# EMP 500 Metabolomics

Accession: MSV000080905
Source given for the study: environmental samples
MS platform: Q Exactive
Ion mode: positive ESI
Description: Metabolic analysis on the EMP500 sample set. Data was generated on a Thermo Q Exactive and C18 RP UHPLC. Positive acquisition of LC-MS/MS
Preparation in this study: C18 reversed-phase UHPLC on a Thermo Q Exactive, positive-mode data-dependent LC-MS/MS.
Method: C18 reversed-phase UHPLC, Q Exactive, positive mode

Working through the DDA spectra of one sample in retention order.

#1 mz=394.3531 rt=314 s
89.0599 : 100 | 195.1230 : 75 C8H19O5+ (loss of C13H29N) | 133.0862 : 44 | 57.0704 : 24 C4H9+ | 71.0858 : 22 C5H11+ | 80.9481 : 18 | 85.1015 : 17 C6H13+ | 377.3296 : 15 | 73.0291 : 9 C3H5O2+ | 177.1131 : 6
C21H48NO5+; most likely C21H44O5 as [M+NH4]+. No structure assigned. Likely class: Organooxygen compounds. (p = 0.97).
Chance of each structure for C21H44O5 [M+NH4]+: 2-[2-[2-(2-tridecoxyethoxy)ethoxy]ethoxy]ethanol, CCCCCCCCCCCCCOCCOCCOCCOCCO, p=0.30; 2-[2-[2-[2-(11-methyldodecoxy)ethoxy]ethoxy]ethoxy]ethanol, CC(C)CCCCCCCCCCOCCOCCOCCOCCO, p=0.05; none of these, p=0.65

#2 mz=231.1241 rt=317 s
231.1242 : 100 precursor | 189.1134 : 24 C10H13N4+ (loss of C2H2O) | 148.0871 : 18 C8H10N3+ (loss of C4H5NO) | 190.0971 : 14 C10H12N3O+ (loss of C2H3N) | 149.0715 : 13 C8H9N2O+ (loss of C4H6N2) | 107.0605 : 8 C6H7N2+ (loss of C6H8N2O) | 150.0663 : 7 C7H8N3O+ (loss of C5H7N) | 82.0652 : 3 C5H8N+ (loss of C7H7N3O) | 83.0607 : 3 C4H7N2+ (loss of C8H8N2O) | 173.0717 : 2 C10H9N2O+ (loss of C2H6N2)
The ion is C12H15N4O+. (p = 1.00)

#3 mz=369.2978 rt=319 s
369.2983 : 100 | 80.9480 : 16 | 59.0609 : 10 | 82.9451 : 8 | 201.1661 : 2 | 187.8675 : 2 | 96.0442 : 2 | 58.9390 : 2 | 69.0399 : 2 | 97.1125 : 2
No confident match or formula.

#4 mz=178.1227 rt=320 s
178.1215 : 100 precursor | 119.0491 : 49 C8H7O+ (loss of C3H9N) | 58.0656 : 25 C3H8N+ (loss of C8H8O) | 88.0219 : 18 | 91.0544 : 14 C7H7+ (loss of C4H9NO) | 155.9749 : 13 | 136.0869 : 11 | 73.0287 : 10 | 118.0864 : 5 | 161.0598 : 5
The ion is C11H16NO+. (p = 1.00).
Chance of each structure for C11H16NO [M]+: trimethyl(phenacyl)azanium, C[N+](C)(C)CC(=O)c1ccccc1, p=0.40; (2-formylphenyl)methyl-trimethylazanium, C[N+](C)(C)Cc1ccccc1C=O, p=0.14; (3-formylphenyl)methyl-trimethylazanium, C[N+](C)(C)Cc1cccc(C=O)c1, p=0.10; (4-formylphenyl)methyl-trimethylazanium, C[N+](C)(C)Cc1ccc(C=O)cc1, p=0.03; none of these, p=0.33

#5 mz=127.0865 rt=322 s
127.0868 : 100 precursor | 59.0609 : 65 C2H7N2+ (loss of C4H4O) | 85.0398 : 53 C3H5N2O+ (loss of C3H6) | 85.0762 : 48 C4H9N2+ (loss of C2H2O) | 99.0919 : 28 C5H11N2+ (loss of CO) | 69.0338 : 26 C4H5O+ (loss of C2H6N2) | 68.0498 : 22 C4H6N+ (loss of C2H5NO) | 109.0288 : 21 | 86.0602 : 18 C4H8NO+ (loss of C2H3N) | 82.0653 : 13 C5H8N+ (loss of CH3NO)
C6H11N2O+; most likely C6H10N2O as [M+H]+. No structure assigned. (p = 0.90).
Chance of each structure for C6H10N2O [M+H]+: 2,4-dimethyl-4,5-dihydro-1H-pyrimidin-6-one, CC1=NC(C)CC(=O)N1, p=0.51; 2,5-dimethyl-4,5-dihydro-1H-pyrimidin-6-one, CC1=NCC(C)C(=O)N1, p=0.12; 2-methyl-1,4,5,6-tetrahydro-1,3-diazepin-7-one, CC1=NCCCC(=O)N1, p=0.05; none of these, p=0.32

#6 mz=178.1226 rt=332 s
178.1227 : 100 precursor | 119.0492 : 49 C8H7O+ (loss of C3H9N) | 58.0656 : 25 C3H8N+ (loss of C8H8O) | 88.0216 : 18 | 91.0544 : 16 C7H7+ (loss of C4H9NO) | 136.0869 : 13 | 155.9749 : 11 | 137.1076 : 11 | 73.0288 : 10 | 137.0818 : 5
The ion is C11H16NO+. (p = 1.00).
Chance of each structure for C11H16NO [M]+: trimethyl(phenacyl)azanium, C[N+](C)(C)CC(=O)c1ccccc1, p=0.40; (2-formylphenyl)methyl-trimethylazanium, C[N+](C)(C)Cc1ccccc1C=O, p=0.14; (3-formylphenyl)methyl-trimethylazanium, C[N+](C)(C)Cc1cccc(C=O)c1, p=0.10; (4-formylphenyl)methyl-trimethylazanium, C[N+](C)(C)Cc1ccc(C=O)cc1, p=0.03; none of these, p=0.33

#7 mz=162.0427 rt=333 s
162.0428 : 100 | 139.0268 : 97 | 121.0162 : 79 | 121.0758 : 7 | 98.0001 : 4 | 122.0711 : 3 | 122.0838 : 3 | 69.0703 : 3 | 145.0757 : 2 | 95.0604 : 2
Unknown.

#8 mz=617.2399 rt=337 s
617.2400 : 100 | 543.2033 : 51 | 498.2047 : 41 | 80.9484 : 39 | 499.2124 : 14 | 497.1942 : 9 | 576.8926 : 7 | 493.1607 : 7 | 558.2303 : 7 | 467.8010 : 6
Unassigned.

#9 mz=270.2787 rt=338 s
270.2790 : 100 precursor | 57.0704 : 16 C4H9+ | 71.0859 : 13 C5H11+ (loss of C12H25NO) | 85.1012 : 6 C6H13+ (loss of C11H23NO) | 80.9481 : 3 | 82.9450 : 2 | 83.0855 : 2 C6H11+ (loss of C11H25NO) | 60.0449 : 1 C2H6NO+ | 64.9778 : 1 | 67.0328 : 1
The ion is C17H36NO+. (p = 0.99)

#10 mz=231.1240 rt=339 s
231.1238 : 100 precursor | 148.0870 : 18 C8H10N3+ (loss of C4H5NO) | 189.1136 : 17 C10H13N4+ (loss of C2H2O) | 149.0712 : 17 C8H9N2O+ (loss of C4H6N2) | 190.0976 : 14 C10H12N3O+ (loss of C2H3N) | 107.0604 : 10 C6H7N2+ (loss of C6H8N2O) | 150.0664 : 8 C7H8N3O+ (loss of C5H7N) | 83.0608 : 2 C4H7N2+ (loss of C8H8N2O) | 125.0711 : 2 C6H9N2O+ (loss of C6H6N2) | 82.0653 : 2 C5H8N+ (loss of C7H7N3O)
The ion is C12H15N4O+. (p = 1.00)

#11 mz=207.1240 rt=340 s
165.1136 : 100 C8H13N4+ (loss of C2H2O) | 207.1246 : 44 precursor | 166.0977 : 40 C8H12N3O+ (loss of C2H3N) | 80.9480 : 32 | 148.0869 : 32 C8H10N3+ (loss of C2H5NO) | 124.0870 : 24 C6H10N3+ (loss of C4H5NO) | 149.0713 : 17 C8H9N2O+ (loss of C2H6N2) | 115.9644 : 17 | 83.0605 : 15 C4H7N2+ (loss of C6H8N2O) | 190.0975 : 12 C10H12N3O+ (loss of NH3)
The ion is C10H15N4O+. (p = 1.00)

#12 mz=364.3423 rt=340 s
103.0754 : 100 C5H11O2+ | 165.1123 : 72 C7H17O4+ (loss of C13H29N) | 59.0496 : 56 C3H7O+ | 89.0598 : 27 | 133.0858 : 17 | 80.9480 : 8 | 57.0704 : 7 C4H9+ | 73.0287 : 5 C3H5O2+ | 166.1157 : 3 | 77.0599 : 3
C20H46NO4+; most likely C20H42O4 as [M+NH4]+. No structure assigned. Likely class: Organooxygen compounds. (p = 0.95).
Chance of each structure for C20H42O4 [M+NH4]+: 1-[2-[2-(2-methoxyethoxy)ethoxy]ethoxy]tridecane, CCCCCCCCCCCCCOCCOCCOCCOC, p=0.49; CCCCCCCCCCCC(C)OCCOCCOCCOC (in silico), p=0.04; none of these, p=0.47

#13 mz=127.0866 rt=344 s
127.0867 : 100 precursor | 59.0608 : 76 C2H7N2+ (loss of C4H4O) | 85.0398 : 70 C3H5N2O+ (loss of C3H6) | 85.0762 : 45 C4H9N2+ (loss of C2H2O) | 69.0339 : 23 C4H5O+ (loss of C2H6N2) | 68.0499 : 19 C4H6N+ (loss of C2H5NO) | 99.0917 : 19 C5H11N2+ (loss of CO) | 86.0603 : 16 C4H8NO+ (loss of C2H3N) | 86.0963 : 13 | 82.0654 : 13 C5H8N+ (loss of CH3NO)
C6H11N2O+; most likely C6H10N2O as [M+H]+. No structure assigned. (p = 0.91).
Chance of each structure for C6H10N2O [M+H]+: 2,4-dimethyl-4,5-dihydro-1H-pyrimidin-6-one, CC1=NC(C)CC(=O)N1, p=0.27; 2-methyl-1,4,5,6-tetrahydro-1,3-diazepin-7-one, CC1=NCCCC(=O)N1, p=0.06; none of these, p=0.67

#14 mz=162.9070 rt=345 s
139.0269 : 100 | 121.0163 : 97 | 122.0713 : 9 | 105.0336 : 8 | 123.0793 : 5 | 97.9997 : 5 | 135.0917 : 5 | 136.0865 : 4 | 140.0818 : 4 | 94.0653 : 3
No confident match or formula.

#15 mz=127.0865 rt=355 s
127.0866 : 100 precursor | 85.0398 : 97 C3H5N2O+ (loss of C3H6) | 59.0609 : 71 C2H7N2+ (loss of C4H4O) | 85.0762 : 53 C4H9N2+ (loss of C2H2O) | 69.0338 : 32 C4H5O+ (loss of C2H6N2) | 99.0918 : 23 C5H11N2+ (loss of CO) | 68.0498 : 21 C4H6N+ (loss of C2H5NO) | 84.0446 : 19 C4H6NO+ (loss of C2H5N) | 86.0601 : 19 C4H8NO+ (loss of C2H3N) | 110.0599 : 16 C6H8NO+ (loss of NH3)
The ion is C6H11N2O+. (p = 1.00)

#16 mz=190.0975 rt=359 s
190.0966 : 100 precursor | 125.0711 : 40 C6H9N2O+ (loss of C4H3N) | 107.0604 : 39 C6H7N2+ (loss of C4H5NO) | 84.0446 : 17 C4H6NO+ (loss of C6H6N2) | 73.0287 : 17 | 148.0870 : 12 C8H10N3+ (loss of C2H2O) | 66.0343 : 7 C4H4N+ (loss of C6H8N2O) | 118.0863 : 7 | 150.0544 : 5 | 172.0865 : 4 C10H10N3+ (loss of H2O)
The ion is C10H12N3O+. (p = 0.99)

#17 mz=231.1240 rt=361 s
231.1238 : 100 precursor | 150.0663 : 16 C7H8N3O+ (loss of C5H7N) | 148.0867 : 14 C8H10N3+ (loss of C4H5NO) | 107.0604 : 10 C6H7N2+ (loss of C6H8N2O) | 189.1136 : 9 C10H13N4+ (loss of C2H2O) | 190.0973 : 9 C10H12N3O+ (loss of C2H3N) | 83.0606 : 8 C4H7N2+ (loss of C8H8N2O) | 149.0710 : 8 C8H9N2O+ (loss of C4H6N2) | 82.0651 : 5 C5H8N+ (loss of C7H7N3O) | 125.0706 : 2 C6H9N2O+ (loss of C6H6N2)
The ion is C12H15N4O+. (p = 1.00)

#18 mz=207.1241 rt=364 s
165.1137 : 100 C8H13N4+ (loss of C2H2O) | 207.1250 : 31 precursor | 166.0975 : 28 C8H12N3O+ (loss of C2H3N) | 148.0869 : 26 C8H10N3+ (loss of C2H5NO) | 124.0870 : 24 C6H10N3+ (loss of C4H5NO) | 83.0605 : 19 C4H7N2+ (loss of C6H8N2O) | 149.0710 : 17 C8H9N2O+ (loss of C2H6N2) | 84.0445 : 6 C4H6NO+ (loss of C6H9N3) | 190.0977 : 5 C10H12N3O+ (loss of NH3) | 73.0651 : 5 C4H9O+ (loss of C6H6N4)
C10H15N4O+; most likely C10H14N4O as [M+H]+. No structure assigned. (p = 0.80)

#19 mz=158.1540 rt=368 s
158.1541 : 100 precursor | 102.0912 : 33 C5H12NO+ (loss of C4H8) | 100.0758 : 26 C5H10NO+ (loss of C4H10) | 99.0806 : 14 C6H11O+ (loss of C3H9N) | 60.0449 : 12 C2H6NO+ (loss of C7H14) | 57.0704 : 4 C4H9+ (loss of C5H11NO) | 135.9820 : 4 | 58.0655 : 4 C3H8N+ (loss of C6H12O) | 74.0605 : 4 C3H8NO+ (loss of C6H12) | 114.0916 : 4 C6H12NO+ (loss of C3H8)
C9H20NO+; most likely C9H19NO as [M+H]+. No structure assigned. (p = 0.91).
Chance of each structure for C9H19NO [M+H]+: N,N-dibutylformamide, CCCCN(C=O)CCCC, p=0.08; N-heptylacetamide, CCCCCCCNC(C)=O, p=0.05; 3-methyl-N-propylpentanamide, CCCNC(=O)CC(C)CC, p=0.05; none of these, p=0.82

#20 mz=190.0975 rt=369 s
190.0974 : 100 precursor | 107.0605 : 42 C6H7N2+ (loss of C4H5NO) | 125.0710 : 40 C6H9N2O+ (loss of C4H3N) | 84.0445 : 20 C4H6NO+ (loss of C6H6N2) | 148.0873 : 12 C8H10N3+ (loss of C2H2O) | 66.0342 : 11 C4H4N+ (loss of C6H8N2O) | 150.0550 : 3 | 73.0286 : 2 | 150.0656 : 2 C7H8N3O+ (loss of C3H4) | 149.0712 : 2 C8H9N2O+ (loss of C2H3N)
The ion is C10H12N3O+. (p = 1.00)
